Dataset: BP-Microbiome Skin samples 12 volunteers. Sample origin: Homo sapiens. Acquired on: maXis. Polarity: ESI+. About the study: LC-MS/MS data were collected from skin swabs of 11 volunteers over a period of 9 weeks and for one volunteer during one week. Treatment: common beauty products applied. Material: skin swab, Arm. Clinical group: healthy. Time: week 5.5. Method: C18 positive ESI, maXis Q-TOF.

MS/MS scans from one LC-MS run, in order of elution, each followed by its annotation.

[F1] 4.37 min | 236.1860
109.1038 = 26, 126.9160 = 24, 127.1118 = 33 [C8H15O+], 145.1198 = 48, 177.9270 = 20, 189.1645 = 19, 201.1478 = 100 [C11H21O3+ (loss of H2O + NH3)], 201.1999 = 25, 202.1513 = 26, 213.0142 = 30, 219.0388 = 27, 219.1586 = 98 [C11H23O4+ (loss of NH3)], 220.1524 = 26 [C10H22NO4+ (loss of CH4)]
Interpretation: Ion formula C11H26NO4+; adduct and structure open. Class: Glycerolipids.

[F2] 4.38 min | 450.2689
125.0953 = 5 [C8H13O+], 153.0908 = 5 [C9H13O2+], 171.1029 = 10 [C9H15O3+], 189.1106 = 20 [C9H17O4+], 209.0550 = 6, 227.1284 = 49 [C12H19O4+], 228.1266 = 6, 230.1385 = 6 [C11H20NO4+], 245.1392 = 100 [C12H21O5+], 245.1734 = 8 [C13H25O4+], 246.1417 = 9, 247.1399 = 8, 331.6897 = 5, 386.2444 = 5, 397.2217 = 12 [C21H33O7+ (loss of 2 H2O + NH3)], 415.2323 = 47 [C21H35O8+ (loss of H2O + NH3)], 416.2344 = 10, 432.3191 = 5
Interpretation: Tentative composition C21H40NO9+.

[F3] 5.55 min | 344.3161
109.1038 = 11, 110.1299 = 12, 125.1329 = 11 [C9H17+], 135.1196 = 16, 276.2682 = 18 [C19H34N+ (loss of CH8O3)], 278.2817 = 36 [C19H36N+ (loss of CH6O3)], 289.2775 = 11, 290.2833 = 17 [C20H36N+ (loss of 3 H2O)], 306.2834 = 20, 308.2945 = 100 [C20H38NO+ (loss of 2 H2O)], 308.3294 = 11, 308.3438 = 15, 308.3559 = 12, 309.2978 = 25, 310.3029 = 12, 325.2047 = 13, 326.3040 = 17 [C20H40NO2+ (loss of H2O)], 344.3148 = 25 [C20H42NO3+ (precursor)]
Interpretation: Ion formula C20H42NO3+; adduct and structure open.

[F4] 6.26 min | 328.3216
93.0726 = 8, 95.0856 = 8 [C7H11+], 129.0549 = 9, 165.1608 = 9, 239.2379 = 8 [C16H31O+ (loss of C4H11NO)], 251.1764 = 8, 269.9212 = 9, 275.2942 = 7, 277.2138 = 9, 280.3114 = 7, 281.3033 = 12, 283.1233 = 8, 292.2987 = 14 [C20H38N+ (loss of 2 H2O)], 299.9332 = 8, 310.3102 = 100 [C20H40NO+ (loss of H2O)], 310.3530 = 11, 312.3185 = 9, 328.3181 = 21 [C20H42NO2+ (precursor)]
Interpretation: Ion formula C20H42NO2+; adduct and structure open.

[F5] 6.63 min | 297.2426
94.0726 = 19, 107.0861 = 29 [C8H11+], 121.1020 = 28 [C9H13+], 135.1243 = 20, 153.1286 = 28 [C10H17O+], 161.0960 = 19 [C11H13O+], 163.1113 = 20 [C11H15O+], 163.1589 = 18, 165.1302 = 21, 173.1156 = 19 [C9H17O3+], 181.1583 = 18 [C12H21O+], 193.1888 = 19, 233.2302 = 29, 261.2188 = 37 [C18H29O+ (loss of 2 H2O)], 278.1913 = 26, 279.2324 = 100 [C18H31O2+ (loss of H2O)], 280.2390 = 44, 297.2403 = 20 [C18H33O3+ (precursor)]
Interpretation: Ion formula C18H33O3+; adduct and structure open.

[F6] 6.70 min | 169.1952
85.1007 = 100 [C6H13+ (loss of C6H12)], 97.9900 = 33, 131.9482 = 16
Interpretation: Ion formula C12H25+; adduct and structure open.

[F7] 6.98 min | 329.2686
81.0699 = 16 [C6H9+], 95.0856 = 17 [C7H11+], 97.0992 = 16, 107.0859 = 17 [C8H11+], 109.1017 = 14 [C8H13+], 111.1162 = 14 [C8H15+], 121.1015 = 45 [C9H13+], 123.1163 = 14 [C9H15+], 135.1184 = 22, 163.1478 = 15 [C12H19+], 219.2112 = 80 [C16H27+], 220.2152 = 15, 237.2201 = 100 [C16H29O+ (loss of C3H8O3)], 238.2271 = 21, 255.2296 = 29 [C16H31O2+ (loss of C3H6O2)], 311.2599 = 45 [C19H35O3+ (loss of H2O)], 313.2674 = 14, 329.2671 = 64 [C19H37O4+ (precursor)]
Interpretation: Ion formula C19H37O4+; adduct and structure open.

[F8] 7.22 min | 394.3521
89.0579 = 13, 101.0978 = 5, 107.0692 = 4 [C4H11O3+], 117.0919 = 4 [C6H13O2+], 127.1446 = 5, 133.0865 = 10, 151.0996 = 5, 177.1131 = 6, 178.1180 = 5, 183.2054 = 4, 195.1223 = 43 [C8H19O5+], 196.1286 = 5, 197.1265 = 5, 289.2775 = 4, 292.3455 = 4, 377.3259 = 100 [C21H45O5+ (loss of NH3)], 378.3274 = 16, 394.3569 = 5 [C21H48NO5+ (precursor)]
Interpretation: Likely formula C21H44O5 ([M+NH4]+, ion C21H48NO5+). Class: Organooxygen compounds.
Structure candidates for C21H44O5 [M+NH4]+, most likely first: 2-[2-[2-(2-tridecoxyethoxy)ethoxy]ethoxy]ethanol, CCCCCCCCCCCCCOCCOCCOCCOCCO 0.24 | 2-[2-[2-[2-(11-methyldodecoxy)ethoxy]ethoxy]ethoxy]ethanol, CC(C)CCCCCCCCCCOCCOCCOCCOCCO 0.10 | CCCCCCCCCC(C)CCOCCOCCOCCOCCO (in silico) 0.03 | not listed 0.63
